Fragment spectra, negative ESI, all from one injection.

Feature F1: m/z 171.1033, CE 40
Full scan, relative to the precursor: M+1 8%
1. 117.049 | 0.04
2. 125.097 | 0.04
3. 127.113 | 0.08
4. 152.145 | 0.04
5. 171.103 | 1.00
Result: Composition C9H15O3-; not identified further. Estimated probability 0.98. Eluted at 655 s.
Peaks:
- 125.097: C8H13O- loss of CH2O2
- 127.113: C8H15O- loss of CO2
- 171.103: C9H15O3- (precursor)

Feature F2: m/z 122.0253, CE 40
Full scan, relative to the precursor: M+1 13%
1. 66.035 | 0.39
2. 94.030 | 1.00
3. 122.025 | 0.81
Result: C6H4NO2-; most likely C6H5NO2 as [M-H]-. No structure assigned. Estimated probability 0.99. Eluted at 616 s.
Chance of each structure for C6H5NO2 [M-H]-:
- 8% 1H-pyrrole-2,5-dicarbaldehyde, O=Cc1ccc(C=O)[nH]1
- 5% 1H-pyrrole-2,4-dicarbaldehyde, O=Cc1c[nH]c(C=O)c1
- 87% not listed
Peaks:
- 66.035: C4H4N- loss of C2O2
- 94.030: C5H4NO- loss of CO
- 122.025: C6H4NO2- (precursor)

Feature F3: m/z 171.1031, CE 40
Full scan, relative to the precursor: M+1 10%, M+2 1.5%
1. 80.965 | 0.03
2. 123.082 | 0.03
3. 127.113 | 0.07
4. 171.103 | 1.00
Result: Composition C9H15O3-; not identified further. Estimated probability 0.98. Eluted at 377 s.
Peaks:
- 123.082: C8H11O- loss of CH4O2
- 127.113: C8H15O- loss of CO2
- 171.103: C9H15O3- (precursor)

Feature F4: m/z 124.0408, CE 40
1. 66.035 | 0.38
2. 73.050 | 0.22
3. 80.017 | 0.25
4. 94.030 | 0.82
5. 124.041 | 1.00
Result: C6H6NO2-; most likely C6H7NO2 as [M-H]-. No structure assigned. Estimated probability 0.92. Eluted at 426 s.
Chance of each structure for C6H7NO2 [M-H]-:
- 12% 5-(hydroxymethyl)-1H-pyrrole-2-carbaldehyde, O=Cc1ccc(CO)[nH]1
- 4% 3-Hydroxypyridine-2-methanol, OCc1ncccc1O
- 84% not listed
Peaks:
- 66.035: C4H4N- loss of C2H2O2
- 94.030: C5H4NO- loss of CH2O
- 124.041: C6H6NO2- (precursor)

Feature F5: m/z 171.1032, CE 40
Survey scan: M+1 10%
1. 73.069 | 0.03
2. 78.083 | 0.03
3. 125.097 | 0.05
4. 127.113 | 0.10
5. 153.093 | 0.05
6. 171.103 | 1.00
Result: Composition C9H15O3-; not identified further. Estimated probability 1.00. Eluted at 520 s.
Peaks:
- 125.097: C8H13O- loss of CH2O2
- 127.113: C8H15O- loss of CO2
- 153.093: C9H13O2- loss of H2O
- 171.103: C9H15O3- (precursor)

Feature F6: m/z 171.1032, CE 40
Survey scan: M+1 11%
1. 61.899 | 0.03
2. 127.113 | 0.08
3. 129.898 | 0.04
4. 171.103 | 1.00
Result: Composition C9H15O3-; not identified further. Estimated probability 0.98. Eluted at 624 s.
Peaks:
- 127.113: C8H15O- loss of CO2
- 171.103: C9H15O3- (precursor)

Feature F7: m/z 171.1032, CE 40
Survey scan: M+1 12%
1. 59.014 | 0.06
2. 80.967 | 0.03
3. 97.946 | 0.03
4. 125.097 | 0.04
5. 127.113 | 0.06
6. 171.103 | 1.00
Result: Composition C9H15O3-; not identified further. Estimated probability 0.99. Eluted at 531 s.
Peaks:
- 59.014: C2H3O2-
- 125.097: C8H13O- loss of CH2O2
- 127.113: C8H15O- loss of CO2
- 171.103: C9H15O3- (precursor)

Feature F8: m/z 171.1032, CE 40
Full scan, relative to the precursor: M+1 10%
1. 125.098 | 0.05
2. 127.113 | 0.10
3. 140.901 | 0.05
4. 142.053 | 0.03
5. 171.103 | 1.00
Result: Composition C9H15O3-; not identified further. Estimated probability 0.99. Eluted at 490 s.
Peaks:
- 125.098: C8H13O- loss of CH2O2
- 127.113: C8H15O- loss of CO2
- 171.103: C9H15O3- (precursor)

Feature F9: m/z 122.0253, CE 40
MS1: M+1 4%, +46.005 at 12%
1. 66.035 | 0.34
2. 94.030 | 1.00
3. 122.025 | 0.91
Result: C6H4NO2-; most likely C6H5NO2 as [M-H]-. No structure assigned. Estimated probability 0.99. Eluted at 554 s.
Chance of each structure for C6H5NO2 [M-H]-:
- 8% 1H-pyrrole-2,5-dicarbaldehyde, O=Cc1ccc(C=O)[nH]1
- 5% 1H-pyrrole-2,4-dicarbaldehyde, O=Cc1c[nH]c(C=O)c1
- 87% not listed
Peaks:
- 66.035: C4H4N- loss of C2O2
- 94.030: C5H4NO- loss of CO
- 122.025: C6H4NO2- (precursor)

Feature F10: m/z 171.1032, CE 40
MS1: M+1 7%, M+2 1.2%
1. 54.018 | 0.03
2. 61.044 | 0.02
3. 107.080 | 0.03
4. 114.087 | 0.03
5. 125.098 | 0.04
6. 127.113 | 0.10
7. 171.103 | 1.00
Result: Composition C9H15O3-; not identified further. Estimated probability 0.97. Eluted at 428 s.
Peaks:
- 125.098: C8H13O- loss of CH2O2
- 127.113: C8H15O- loss of CO2
- 171.103: C9H15O3- (precursor)

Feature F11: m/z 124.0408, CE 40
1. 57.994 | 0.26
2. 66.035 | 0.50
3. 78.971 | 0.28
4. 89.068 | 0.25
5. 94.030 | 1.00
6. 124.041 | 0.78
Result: C6H6NO2-; most likely C6H7NO2 as [M-H]-. No structure assigned. Estimated probability 0.97. Eluted at 446 s.
Chance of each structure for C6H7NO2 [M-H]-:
- 14% 5-(hydroxymethyl)-1H-pyrrole-2-carbaldehyde, O=Cc1ccc(CO)[nH]1
- 14% 4-(hydroxymethyl)-1H-pyrrole-2-carbaldehyde, O=Cc1cc(CO)c[nH]1
- 5% 3-(hydroxymethyl)-1H-pyrrole-2-carbaldehyde, O=Cc1[nH]ccc1CO
- 67% not listed
Peaks:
- 57.994: CNO2- loss of C5H6
- 66.035: C4H4N- loss of C2H2O2
- 94.030: C5H4NO- loss of CH2O
- 124.041: C6H6NO2- (precursor)

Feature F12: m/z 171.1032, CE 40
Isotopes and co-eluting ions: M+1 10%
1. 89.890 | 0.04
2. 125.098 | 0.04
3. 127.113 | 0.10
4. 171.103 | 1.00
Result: Composition C9H15O3-; not identified further. Estimated probability 0.99. Eluted at 603 s.
Peaks:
- 125.098: C8H13O- loss of CH2O2
- 127.113: C8H15O- loss of CO2
- 171.103: C9H15O3- (precursor)

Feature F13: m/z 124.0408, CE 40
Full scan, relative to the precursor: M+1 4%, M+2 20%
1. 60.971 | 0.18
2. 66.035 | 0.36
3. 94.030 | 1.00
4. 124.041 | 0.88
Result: C6H6NO2-; most likely C6H7NO2 as [M-H]-. No structure assigned. Estimated probability 0.99. Eluted at 364 s.
Chance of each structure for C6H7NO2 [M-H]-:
- 11% 5-(hydroxymethyl)-1H-pyrrole-2-carbaldehyde, O=Cc1ccc(CO)[nH]1
- 9% 4-(hydroxymethyl)-1H-pyrrole-2-carbaldehyde, O=Cc1cc(CO)c[nH]1
- 80% not listed
Peaks:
- 66.035: C4H4N- loss of C2H2O2
- 94.030: C5H4NO- loss of CH2O
- 124.041: C6H6NO2- (precursor)

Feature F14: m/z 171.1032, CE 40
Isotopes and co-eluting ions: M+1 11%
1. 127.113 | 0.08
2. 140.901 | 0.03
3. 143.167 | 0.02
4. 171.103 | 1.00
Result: Composition C9H15O3-; not identified further. Estimated probability 0.97. Eluted at 459 s.
Peaks:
- 127.113: C8H15O- loss of CO2
- 171.103: C9H15O3- (precursor)

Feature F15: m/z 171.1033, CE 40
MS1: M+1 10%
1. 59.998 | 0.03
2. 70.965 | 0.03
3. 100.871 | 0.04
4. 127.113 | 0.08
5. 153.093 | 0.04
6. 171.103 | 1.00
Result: Composition C9H15O3-; not identified further. Estimated probability 0.95. Eluted at 685 s.
Peaks:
- 127.113: C8H15O- loss of CO2
- 153.093: C9H13O2- loss of H2O
- 171.103: C9H15O3- (precursor)

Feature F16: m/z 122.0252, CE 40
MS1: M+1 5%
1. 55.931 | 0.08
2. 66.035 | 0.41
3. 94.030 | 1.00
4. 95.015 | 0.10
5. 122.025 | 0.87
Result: C6H4NO2-; most likely C6H5NO2 as [M-H]-. No structure assigned. Estimated probability 0.91. Eluted at 575 s.
Peaks:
- 66.035: C4H4N- loss of C2O2
- 94.030: C5H4NO- loss of CO
- 95.015: C5H3O2- loss of HCN
- 122.025: C6H4NO2- (precursor)

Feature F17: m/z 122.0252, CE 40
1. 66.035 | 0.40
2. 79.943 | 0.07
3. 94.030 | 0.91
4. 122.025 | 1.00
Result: C6H4NO2-; most likely C6H5NO2 as [M-H]-. No structure assigned. Estimated probability 0.91. Eluted at 533 s.
Peaks:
- 66.035: C4H4N- loss of C2O2
- 94.030: C5H4NO- loss of CO
- 122.025: C6H4NO2- (precursor)

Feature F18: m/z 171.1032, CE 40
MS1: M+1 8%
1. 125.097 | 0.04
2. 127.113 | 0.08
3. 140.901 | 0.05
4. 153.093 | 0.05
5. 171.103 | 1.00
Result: Composition C9H15O3-; not identified further. Estimated probability 1.00. Eluted at 479 s.
Peaks:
- 125.097: C8H13O- loss of CH2O2
- 127.113: C8H15O- loss of CO2
- 153.093: C9H13O2- loss of H2O
- 171.103: C9H15O3- (precursor)

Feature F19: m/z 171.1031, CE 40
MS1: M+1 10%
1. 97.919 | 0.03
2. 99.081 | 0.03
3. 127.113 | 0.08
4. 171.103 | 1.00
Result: Composition C9H15O3-; not identified further. Estimated probability 0.98. Eluted at 582 s.
Peaks:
- 99.081: C6H11O- loss of C3H4O2
- 127.113: C8H15O- loss of CO2
- 171.103: C9H15O3- (precursor)

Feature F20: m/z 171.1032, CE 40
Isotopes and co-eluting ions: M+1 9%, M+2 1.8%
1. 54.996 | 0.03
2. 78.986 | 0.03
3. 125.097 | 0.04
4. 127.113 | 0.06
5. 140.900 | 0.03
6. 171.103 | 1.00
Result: Composition C9H15O3-; not identified further. Estimated probability 0.99. Eluted at 357 s.
Peaks:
- 125.097: C8H13O- loss of CH2O2
- 127.113: C8H15O- loss of CO2
- 171.103: C9H15O3- (precursor)

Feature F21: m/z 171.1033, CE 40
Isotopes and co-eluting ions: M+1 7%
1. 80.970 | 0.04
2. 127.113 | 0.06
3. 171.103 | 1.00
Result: Composition C9H15O3-; not identified further. Estimated probability 0.98. Eluted at 675 s.
Peaks:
- 127.113: C8H15O- loss of CO2
- 171.103: C9H15O3- (precursor)

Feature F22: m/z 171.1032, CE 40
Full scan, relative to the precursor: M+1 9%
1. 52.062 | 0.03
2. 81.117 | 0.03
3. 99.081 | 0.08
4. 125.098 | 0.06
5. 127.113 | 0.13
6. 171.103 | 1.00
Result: Composition C9H15O3-; not identified further. Estimated probability 1.00. Eluted at 572 s.
Peaks:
- 99.081: C6H11O- loss of C3H4O2
- 125.098: C8H13O- loss of CH2O2
- 127.113: C8H15O- loss of CO2
- 171.103: C9H15O3- (precursor)

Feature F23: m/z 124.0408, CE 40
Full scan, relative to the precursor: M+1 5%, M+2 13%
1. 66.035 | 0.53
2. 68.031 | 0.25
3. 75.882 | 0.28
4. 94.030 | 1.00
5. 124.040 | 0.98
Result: C6H6NO2-; most likely C6H7NO2 as [M-H]-. No structure assigned. Estimated probability 0.91. Eluted at 395 s.
Chance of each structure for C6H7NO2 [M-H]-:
- 12% 5-(hydroxymethyl)-1H-pyrrole-2-carbaldehyde, O=Cc1ccc(CO)[nH]1
- 4% 3-Hydroxypyridine-2-methanol, OCc1ncccc1O
- 84% not listed
Peaks:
- 66.035: C4H4N- loss of C2H2O2
- 94.030: C5H4NO- loss of CH2O
- 124.040: C6H6NO2- (precursor)

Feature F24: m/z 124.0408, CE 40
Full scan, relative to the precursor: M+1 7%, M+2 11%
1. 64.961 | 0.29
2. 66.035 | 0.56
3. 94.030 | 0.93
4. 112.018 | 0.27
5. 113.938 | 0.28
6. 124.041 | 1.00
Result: C6H6NO2-; most likely C6H7NO2 as [M-H]-. No structure assigned. Estimated probability 0.90. Eluted at 436 s.
Chance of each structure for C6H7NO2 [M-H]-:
- 24% 5-(hydroxymethyl)-1H-pyrrole-2-carbaldehyde, O=Cc1ccc(CO)[nH]1
- 5% 3-Hydroxypyridine-2-methanol, OCc1ncccc1O
- 71% not listed
Peaks:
- 66.035: C4H4N- loss of C2H2O2
- 94.030: C5H4NO- loss of CH2O
- 124.041: C6H6NO2- (precursor)

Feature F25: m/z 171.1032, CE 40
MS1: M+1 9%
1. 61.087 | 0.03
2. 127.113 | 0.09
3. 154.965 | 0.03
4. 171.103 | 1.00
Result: Composition C9H15O3-; not identified further. Estimated probability 0.97. Eluted at 439 s.
Peaks:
- 127.113: C8H15O- loss of CO2
- 171.103: C9H15O3- (precursor)

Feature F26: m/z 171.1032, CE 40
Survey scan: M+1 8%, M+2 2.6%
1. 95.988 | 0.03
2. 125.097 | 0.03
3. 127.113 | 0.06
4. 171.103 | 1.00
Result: Composition C9H15O3-; not identified further. Estimated probability 0.99. Eluted at 367 s.
Peaks:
- 125.097: C8H13O- loss of CH2O2
- 127.113: C8H15O- loss of CO2
- 171.103: C9H15O3- (precursor)

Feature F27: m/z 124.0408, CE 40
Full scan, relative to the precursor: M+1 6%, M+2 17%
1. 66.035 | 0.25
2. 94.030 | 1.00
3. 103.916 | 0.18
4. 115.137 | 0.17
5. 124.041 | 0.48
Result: C6H6NO2-; most likely C6H7NO2 as [M-H]-. No structure assigned. Estimated probability 0.99. Eluted at 457 s.
Chance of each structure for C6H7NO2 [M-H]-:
- 16% 5-(hydroxymethyl)-1H-pyrrole-2-carbaldehyde, O=Cc1ccc(CO)[nH]1
- 15% 4-(hydroxymethyl)-1H-pyrrole-2-carbaldehyde, O=Cc1cc(CO)c[nH]1
- 5% 3-(hydroxymethyl)-1H-pyrrole-2-carbaldehyde, O=Cc1[nH]ccc1CO
- 3% 4-(hydroxymethyl)-1H-pyrrole-3-carbaldehyde, O=Cc1c[nH]cc1CO
- 61% not listed
Peaks:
- 66.035: C4H4N- loss of C2H2O2
- 94.030: C5H4NO- loss of CH2O
- 124.041: C6H6NO2- (precursor)

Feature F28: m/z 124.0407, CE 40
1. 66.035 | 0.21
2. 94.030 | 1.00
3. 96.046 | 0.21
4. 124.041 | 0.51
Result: C6H6NO2-; most likely C6H7NO2 as [M-H]-. No structure assigned. Estimated probability 1.00. Eluted at 374 s.
Chance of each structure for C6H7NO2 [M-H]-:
- 24% 5-(hydroxymethyl)-1H-pyrrole-2-carbaldehyde, O=Cc1ccc(CO)[nH]1
- 13% 4-(hydroxymethyl)-1H-pyrrole-2-carbaldehyde, O=Cc1cc(CO)c[nH]1
- 9% 3-(hydroxymethyl)-1H-pyrrole-2-carbaldehyde, O=Cc1[nH]ccc1CO
- 54% not listed
Peaks:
- 66.035: C4H4N- loss of C2H2O2
- 94.030: C5H4NO- loss of CH2O
- 96.046: C5H6NO- loss of CO
- 124.041: C6H6NO2- (precursor)

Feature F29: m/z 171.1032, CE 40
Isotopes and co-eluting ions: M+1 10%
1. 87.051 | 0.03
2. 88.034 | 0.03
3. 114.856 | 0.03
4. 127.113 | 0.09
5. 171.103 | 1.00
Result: Composition C9H15O3-; not identified further. Estimated probability 0.97. Eluted at 387 s.
Peaks:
- 127.113: C8H15O- loss of CO2
- 171.103: C9H15O3- (precursor)

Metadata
Organism: Mus musculus
Mass spectrometer: Thermo Q Exactive HF hybrid Orbitrap
Strain: FVB129 (wild-type control for FMR1)
Genotype: wild type
Material: anterior cingulate cortex
Run details: sample source: Anterior Cingulate Cortex; treatment: WT; chromatography: Reversed phase; Thermo Hypersil GOLD aQ (100 x 2.1mm,1.9um)
Project: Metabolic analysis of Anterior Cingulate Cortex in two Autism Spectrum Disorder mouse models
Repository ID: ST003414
